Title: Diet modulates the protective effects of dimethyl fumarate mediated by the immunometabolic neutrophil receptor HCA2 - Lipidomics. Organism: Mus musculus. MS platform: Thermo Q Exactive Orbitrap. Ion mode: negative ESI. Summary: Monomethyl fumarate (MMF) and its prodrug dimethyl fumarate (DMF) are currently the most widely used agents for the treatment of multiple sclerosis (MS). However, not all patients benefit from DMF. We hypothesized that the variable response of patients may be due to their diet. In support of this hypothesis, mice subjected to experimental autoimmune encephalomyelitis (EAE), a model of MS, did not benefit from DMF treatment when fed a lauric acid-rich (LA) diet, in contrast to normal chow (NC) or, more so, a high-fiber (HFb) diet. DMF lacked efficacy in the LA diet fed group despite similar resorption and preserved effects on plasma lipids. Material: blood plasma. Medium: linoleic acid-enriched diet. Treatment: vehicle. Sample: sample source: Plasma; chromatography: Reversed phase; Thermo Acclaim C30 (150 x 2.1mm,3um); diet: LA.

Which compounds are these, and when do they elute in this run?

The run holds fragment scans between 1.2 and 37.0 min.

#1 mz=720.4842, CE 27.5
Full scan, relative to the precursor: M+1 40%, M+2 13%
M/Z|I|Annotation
199.171|100|C12H23O2-
253.217|67|C16H29O2-
281.249|42|C18H33O2-
171.140|33|C10H19O2-
91.977|14|
660.464|14|C35H67NO8P- (C2H4O2 lost)
91.972|13|
225.187|10|C14H25O2-
196.895|8|
226.141|8|
193.061|7|
650.173|7|
51.076|7|
Annotation: Level 3: PC 28:1 | C36H70NO8P | [M+HCOO]-. tR 6.0 min.

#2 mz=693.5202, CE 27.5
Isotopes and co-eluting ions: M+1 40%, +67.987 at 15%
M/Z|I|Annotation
633.498|100|C34H70N2O6P- (C2H4O2 lost)
168.044|37|C4H11NO4P-
91.977|10|
78.960|7|O3P-
614.534|5|
489.112|5|
408.013|5|
390.016|5|
471.256|5|
126.839|4|
87.883|4|
87.051|4|
Annotation: [M+HCOO]- of SM 30:0;O2, C35H73N2O6P (rule-based lipid annotation). tR 6.2 min.

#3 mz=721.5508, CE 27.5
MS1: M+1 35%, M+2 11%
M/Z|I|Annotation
661.529|100|C36H74N2O6P- (C2H4O2 lost)
168.045|34|
91.974|26|
78.960|13|O3P-
632.361|6|
96.014|5|
77.990|5|
Annotation: Lipid: SM 32:0;O2 (C37H77N2O6P, [M+HCOO]-). tR 7.4 min.

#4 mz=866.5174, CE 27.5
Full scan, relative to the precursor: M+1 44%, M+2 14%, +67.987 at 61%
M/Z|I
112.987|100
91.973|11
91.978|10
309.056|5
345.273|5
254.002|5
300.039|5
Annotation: Ion formula C44H78NNaO12P-; adduct and structure open. This ion alone may not settle the call. (p = 0.98). tR 7.3 min.

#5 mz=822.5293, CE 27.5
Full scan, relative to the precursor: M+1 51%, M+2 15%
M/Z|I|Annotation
227.202|100|C14H27O2-
327.233|80|
283.243|46|C21H31-
452.277|14|
91.977|9|
168.044|9|C4H11NO4P-
229.197|6|C17H25-
227.225|5|
762.501|5|
59.014|5|C2H3O2-
224.070|4|C7H15NO5P-
303.234|4|
347.164|3|
645.092|3|
78.960|3|
129.982|3|
Annotation: Fragments are those of a phosphatidylcholine. Mass fits PC 14:0_22:6, C44H76NO8P, as [M+HCOO]-. tR 6.9 min.

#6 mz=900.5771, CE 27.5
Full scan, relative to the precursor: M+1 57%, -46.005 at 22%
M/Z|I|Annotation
305.249|100|C20H33O2-
91.978|49|
327.231|42|
91.972|25|
283.243|19|C21H31-
385.255|11|
854.523|9|
302.079|9|
646.448|9|
249.182|8|
141.813|8|
78.087|8|
Annotation: Ion formula C51H83NO10P-; adduct and structure open. (p = 1.00). tR 7.7 min.

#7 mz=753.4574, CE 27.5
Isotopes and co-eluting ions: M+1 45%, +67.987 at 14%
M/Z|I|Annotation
255.234|100|C16H31O2-
199.172|77|C12H23O2-
753.451|76|precursor
91.975|49|
241.013|45|
553.280|38|C25H46O11P-
152.997|30|C3H6O5P-
373.063|16|
391.225|16|C19H36O6P-
78.960|15|O3P-
703.404|14|
297.039|14|
667.530|13|
100.101|12|
78.111|11|
Annotation: phosphatidylinositol; PI 12:0_16:0; C37H71O13P; [M-H]-. tR 6.3 min.

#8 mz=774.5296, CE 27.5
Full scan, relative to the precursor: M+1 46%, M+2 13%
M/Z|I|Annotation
279.233|100|C18H31O2-
227.202|39|C14H27O2-
253.217|19|C16H29O2-
251.202|8|C16H27O2-
91.973|6|
91.979|6|
452.279|5|C21H43NO7P-
714.516|4|
224.071|4|
730.546|3|
340.860|3|
168.044|3|
81.979|3|
385.970|2|
104.018|2|
Annotation: [M+HCOO]- of PC 32:2, C40H76NO8P (rule-based lipid annotation). tR 7.9 min.

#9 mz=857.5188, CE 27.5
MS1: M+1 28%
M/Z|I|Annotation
91.979|100|
857.523|93|precursor
241.012|91|C6H10O8P-
277.217|91|C18H29O2-
91.972|90|
152.996|66|C3H6O5P-
305.248|61|C20H33O2-
281.249|54|C18H33O2-
116.869|41|
352.069|40|
176.139|37|
116.942|35|
Annotation: Lipid: PI 18:1_18:3 (C45H79O13P, [M-H]-). tR 7.6 min.

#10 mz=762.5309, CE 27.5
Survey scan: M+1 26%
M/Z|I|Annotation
253.217|100|C16H29O2-
267.233|69|C17H31O2-
227.202|48|C14H27O2-
241.218|42|C15H29O2-
91.974|35|
279.234|32|C18H31O2-
702.507|12|C38H73NO8P- (C2H4O2 lost)
540.276|11|
303.232|11|C20H31O2-
595.750|10|
560.813|9|
84.985|9|
Annotation: Level 3: PC 31:1 | C39H76NO8P | [M+HCOO]-. tR 7.9 min.

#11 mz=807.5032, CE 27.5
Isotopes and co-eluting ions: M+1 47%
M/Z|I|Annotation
281.248|100|C18H33O2-
227.202|86|C14H27O2-
807.502|73|precursor
241.012|60|C6H10O8P-
91.974|39|
152.997|35|C3H6O5P-
363.195|30|
78.959|15|O3P-
323.675|14|
649.302|13|
60.075|10|
Annotation: Level 3: PI 14:0_18:1 | C41H77O13P | [M-H]-. Chain lengths come from the fragments; sn-positions and double-bond positions are open. tR 7.6 min.

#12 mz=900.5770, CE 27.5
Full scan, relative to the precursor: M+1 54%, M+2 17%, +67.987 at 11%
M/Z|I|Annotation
303.233|100|C20H31O2-
305.249|94|C20H33O2-
327.234|54|
329.249|38|C22H33O2-
283.243|30|C21H31-
285.259|13|C21H33-
168.044|13|C4H11NO4P-
91.973|11|
224.070|11|C7H15NO5P-
530.325|9|
259.243|8|C19H31-
229.197|6|C17H25-
840.547|5|
469.723|5|
205.197|5|C15H25-
871.995|5|
185.195|5|
773.140|5|
395.412|5|
146.983|4|
127.090|4|
205.165|4|
Annotation: Lipid: PC 42:9 (C50H82NO8P, [M+HCOO]-). tR 8.1 min.

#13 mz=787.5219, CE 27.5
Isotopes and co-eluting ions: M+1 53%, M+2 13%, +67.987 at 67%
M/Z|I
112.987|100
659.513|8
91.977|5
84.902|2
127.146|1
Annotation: Ion formula C39H77N2NaO10P-; adduct and structure open. This ion alone may not settle the call. (p = 0.91). tR 6.9 min.

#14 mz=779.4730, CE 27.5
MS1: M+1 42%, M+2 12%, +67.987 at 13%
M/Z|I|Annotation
281.249|100|C18H33O2-
91.976|98|
241.013|98|C6H10O8P-
779.470|93|precursor
199.171|47|C12H23O2-
152.996|43|C3H6O5P-
372.356|30|
154.892|26|
240.987|25|
401.819|24|
Annotation: [M-H]- of PI 12:0_18:1, C39H73O13P (rule-based lipid annotation). tR 6.4 min.

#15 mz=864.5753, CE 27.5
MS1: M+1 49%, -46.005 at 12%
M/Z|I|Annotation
327.233|100|
255.233|96|C16H31O2-
283.243|43|C21H31-
91.978|34|
91.971|16|
480.311|14|
255.258|11|
168.044|8|C4H11NO4P-
229.196|7|C17H25-
442.515|6|
537.227|6|C27H38O9P-
98.036|6|
179.981|5|
Annotation: Ion formula C48H83NO10P-; adduct and structure open. Likely class: Glycerophospholipids. (p = 0.99). tR 8.4 min.

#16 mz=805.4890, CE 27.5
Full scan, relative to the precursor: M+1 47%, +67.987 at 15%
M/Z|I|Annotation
91.975|100|
279.234|90|C18H31O2-
805.490|77|precursor
241.011|72|C6H10O8P-
152.997|48|C3H6O5P-
227.203|38|C14H27O2-
410.432|33|
223.002|29|
258.901|29|
363.195|28|
760.132|24|
Annotation: Lipid: PI 14:0_18:2 (C41H75O13P, [M-H]-). tR 6.7 min.

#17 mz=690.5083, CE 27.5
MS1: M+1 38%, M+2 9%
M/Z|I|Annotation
227.202|100|C14H27O2-
255.233|95|C16H31O2-
199.171|6|C12H23O2-
168.044|6|C4H11NO4P-
224.070|3|
91.977|3|
452.278|3|
78.959|2|
283.266|2|
255.261|2|
122.942|1|
597.891|1|
Annotation: Ion formula C37H73NO8P-; adduct and structure open. Likely class: Glycerophospholipids. (p = 0.94). tR 8.6 min.

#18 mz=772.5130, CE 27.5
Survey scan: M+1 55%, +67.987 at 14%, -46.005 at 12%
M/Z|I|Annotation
305.249|100|C20H33O2-
91.975|96|
277.217|95|C18H29O2-
199.171|68|C12H23O2-
678.198|28|
227.202|28|C14H27O2-
727.250|27|
539.511|25|
124.979|24|
192.928|23|
276.172|22|C13H27NO3P-
Annotation: Ion formula C41H75NO10P-; adduct and structure open. (p = 0.92). tR 7.0 min.

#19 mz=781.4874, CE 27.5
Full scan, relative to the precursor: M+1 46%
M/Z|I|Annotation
91.974|100|
781.486|89|precursor
255.233|80|C16H31O2-
241.012|73|C6H10O8P-
91.979|44|
391.227|39|
227.202|38|C14H27O2-
355.687|26|
322.383|26|
286.055|21|
116.851|20|
Annotation: Fragments are those of a phosphatidylinositol. Mass fits PI 14:0_16:0, C39H75O13P, as [M-H]-. tR 7.6 min.

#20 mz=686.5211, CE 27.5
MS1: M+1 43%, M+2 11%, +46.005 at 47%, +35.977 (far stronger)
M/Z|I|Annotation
89.025|100|C3H5O3-
59.014|89|C2H3O2-
506.455|80|C32H60NO3- (C6H12O6 lost)
101.026|73|C4H5O3-
119.037|66|C4H7O4-
71.014|61|C3H3O2-
524.470|50|C32H62NO4- (C6H10O5 lost)
91.978|42|
113.026|38|
91.972|24|
199.088|19|
612.476|18|
197.192|17|C13H25O-
612.577|17|
364.283|16|
107.148|14|
Annotation: Lipid HexCer 32:1;O3 (C38H73NO9, [M-H]-); chains and positions are not fixed. (p = 0.93). tR 7.0 min.

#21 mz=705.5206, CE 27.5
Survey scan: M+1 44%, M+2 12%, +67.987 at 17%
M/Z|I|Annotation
645.499|100|C35H70N2O6P- (C2H4O2 lost)
168.044|36|C4H11NO4P-
91.976|17|
78.959|14|O3P-
266.269|5|
559.079|5|
164.184|4|
60.036|4|
76.034|4|
Annotation: [M+HCOO]- of SM 31:1;O2, C36H73N2O6P (rule-based lipid annotation). tR 6.3 min.

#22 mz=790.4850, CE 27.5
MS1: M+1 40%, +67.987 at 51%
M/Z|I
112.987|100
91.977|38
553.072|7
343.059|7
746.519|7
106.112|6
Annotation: Ion formula C38H74NNaO12P-; adduct and structure open. This ion alone may not settle the call. (p = 0.96). tR 7.1 min.

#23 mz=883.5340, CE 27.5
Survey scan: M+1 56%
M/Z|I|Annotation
241.012|100|C6H10O8P-
255.234|87|C16H31O2-
91.973|69|
283.262|65|
91.979|59|
883.542|54|precursor
329.255|46|
337.269|37|
301.218|37|C20H29O2-
631.462|36|
300.250|35|
622.106|33|
426.341|32|
87.061|31|
136.923|30|
97.927|26|
Annotation: Lipid: PI 18:0_20:5 (C47H81O13P, [M-H]-). tR 8.7 min.
